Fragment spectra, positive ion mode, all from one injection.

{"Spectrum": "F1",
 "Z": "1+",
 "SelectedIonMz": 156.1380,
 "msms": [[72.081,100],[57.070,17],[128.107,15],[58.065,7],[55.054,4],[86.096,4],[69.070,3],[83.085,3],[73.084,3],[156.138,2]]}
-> The ion is C9H18NO+. Estimated probability 1.00. RT 3.6 min.
Annotated peaks: 55.054: C4H7+ | 57.070: C4H9+ (loss of C5H9NO) | 58.065: C3H8N+ (loss of C6H10O) | 72.081: C4H10N+ (loss of C5H8O) | 128.107: C7H14NO+ (loss of C2H4) | 156.138: C9H18NO+ (precursor)

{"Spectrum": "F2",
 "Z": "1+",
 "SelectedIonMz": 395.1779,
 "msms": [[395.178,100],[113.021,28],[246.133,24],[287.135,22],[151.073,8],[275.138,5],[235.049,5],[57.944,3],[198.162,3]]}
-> The ion is C17H28N2NaO7+. This ion alone may not settle the call. Estimated probability 0.95. RT 2.2 min.
Annotated peaks: 113.021: C3H6NaO3+ | 151.073: C7H12NaO2+ | 246.133: C11H20NO5+ | 275.138: C15H19N2O3+ | 287.135: C14H20N2NaO3+ | 395.178: C17H28N2NaO7+ (precursor)

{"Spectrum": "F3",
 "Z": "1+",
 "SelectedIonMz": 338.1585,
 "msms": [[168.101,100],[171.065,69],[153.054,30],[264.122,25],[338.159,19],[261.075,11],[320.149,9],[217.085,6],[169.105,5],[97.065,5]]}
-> Formula C17H23NO6 ([M+H]+), rings plus double bonds: 7. No structure assigned. RT 3.4 min.
Annotated peaks: 97.065: C6H9O+ | 153.054: C8H9O3+ | 168.101: C9H14NO2+ | 171.065: C8H11O4+ | 217.085: C13H13O3+ | 261.075: C14H13O5+ (loss of C3H11NO) | 264.122: C14H18NO4+ (loss of C3H6O2) | 320.149: C17H22NO5+ (loss of H2O) | 338.159: C17H24NO6+ (precursor)

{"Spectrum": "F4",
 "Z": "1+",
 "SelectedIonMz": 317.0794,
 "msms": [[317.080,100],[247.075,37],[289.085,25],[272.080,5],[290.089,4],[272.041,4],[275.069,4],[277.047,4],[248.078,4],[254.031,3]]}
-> The ion is C20H13O4+. Estimated probability 0.94. RT 3.4 min.
Annotated peaks: 247.075: C17H11O2+ (loss of C3H2O2) | 275.069: C18H11O3+ (loss of C2H2O) | 289.085: C19H13O3+ (loss of CO) | 317.080: C20H13O4+ (precursor)

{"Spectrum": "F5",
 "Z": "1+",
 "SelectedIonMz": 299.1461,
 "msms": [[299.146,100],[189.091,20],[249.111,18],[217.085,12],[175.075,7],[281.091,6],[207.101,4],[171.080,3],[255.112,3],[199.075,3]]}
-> The ion is C13H24NaO6+. This ion alone may not settle the call. Estimated probability 0.90. RT 3.8 min.
Annotated peaks: 171.080: C12H11O+ | 175.075: C11H11O2+ | 189.091: C12H13O2+ | 207.101: C12H15O3+ (loss of CH9NaO3) | 299.146: C13H24NaO6+ (precursor)

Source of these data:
Organism: Alternaria
MS platform: Q Exactive
Study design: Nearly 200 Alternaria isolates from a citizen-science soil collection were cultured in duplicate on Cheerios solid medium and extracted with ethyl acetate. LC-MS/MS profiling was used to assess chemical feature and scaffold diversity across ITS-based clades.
Sample metadata: material: fungal culture extract; time: 3 weeks; extract: ethyl acetate; method: C18 reverse phase, positive ESI, Q Exactive
Project: Chemical and Genetic Fungal Diversity
Tags: LCMS, ALTERNARIA
Accession: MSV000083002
